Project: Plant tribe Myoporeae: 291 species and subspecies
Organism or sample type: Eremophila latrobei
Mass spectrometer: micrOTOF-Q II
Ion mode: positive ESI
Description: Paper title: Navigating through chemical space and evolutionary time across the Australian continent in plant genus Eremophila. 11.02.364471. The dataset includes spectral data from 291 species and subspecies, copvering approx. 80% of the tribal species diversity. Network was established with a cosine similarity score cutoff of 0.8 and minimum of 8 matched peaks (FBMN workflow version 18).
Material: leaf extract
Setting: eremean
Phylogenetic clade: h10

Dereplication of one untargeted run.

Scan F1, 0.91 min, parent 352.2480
strong (>30%): 196.1696 [C12H22NO+ (C8H12O3 lost)] 194.1542 [C12H20NO+ (C8H14O3 lost)] 110.0965 [C7H12N+]
medium (5-30%): 176.1437 [C12H18N+ (C8H16O4 lost)] 195.1573 98.0967 [C6H12N+] 100.0751 [C5H10NO+] 97.0645 [C6H9O+]
weak (<5%): 70.0640 [C4H8N+] 72.0805 [C4H10N+] 197.1730 143.0821 124.1131 101.0727
Call: Ion formula C20H34NO4+; adduct and structure open. (p = 0.92)

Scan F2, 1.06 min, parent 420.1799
strong (>30%): 258.1237 [C14H16N3O2+ (C6H10O5 lost)] 112.0865 [C5H10N3+]
medium (5-30%): 147.0436 [C9H7O2+] 259.1288 95.0608 [C5H7N2+]
weak (<5%): 274.1396 [C11H20N3O5+ (C9H6O2 lost)] 138.0656 [C6H8N3O+] 240.1100 113.0873
Call: Likely formula C20H25N3O7 ([M+H]+, ion C20H26N3O7+). (p = 0.97).
Possible structures for C20H25N3O7 [M+H]+ (probability): O=C(C=Cc1ccccc1OC1OC(CO)C(O)C(O)C1O)NCCc1cnc[nH]1 (in silico) 0.09 | O=C(C=Cc1ccc(O)cc1)NCCc1cncn1C1OC(CO)C(O)C(O)C1O (in silico) 0.03 | something else 0.88

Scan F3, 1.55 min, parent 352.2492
strong (>30%): 194.1546 [C12H20NO+ (C8H14O3 lost)] 110.0968 [C7H12N+] 196.1687 [C12H22NO+ (C8H12O3 lost)]
medium (5-30%): 176.1437 [C12H18N+ (C8H16O4 lost)] 195.1574 98.0959 [C6H12N+]
weak (<5%): 72.0807 [C4H10N+] 97.0675 100.0758 [C5H10NO+] 147.0809 [C10H11O+] 70.0643 177.1465 197.1755
Call: Ion formula C20H34NO4+; adduct and structure open. (p = 0.92)

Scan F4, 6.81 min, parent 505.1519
strong (>30%): 207.0662 [C11H11O4+]
medium (5-30%): 369.1176 [C17H21O9+ (C4H8O5 lost)] 137.0601 [C8H9O2+] 189.0548 [C11H9O3+] 208.0673 351.1086 [C17H19O8+ (C4H10O6 lost)] 181.0472 [C9H9O4+] 175.0364 370.1170
weak (<5%): 119.0389 225.0980 [C8H17O7+] 147.0375 205.1733
Call: Likely formula C21H28O14 ([M+H]+, ion C21H29O14+). Likely class: Fatty Acyls. (p = 0.90).
Possible structures for C21H28O14 [M+H]+ (probability): COc1cc(C=CC(=O)OCC2OC(OCC(O)C(O)C(=O)O)C(O)C(O)C2O)cc(OC)c1O (in silico) 0.18 | something else 0.82
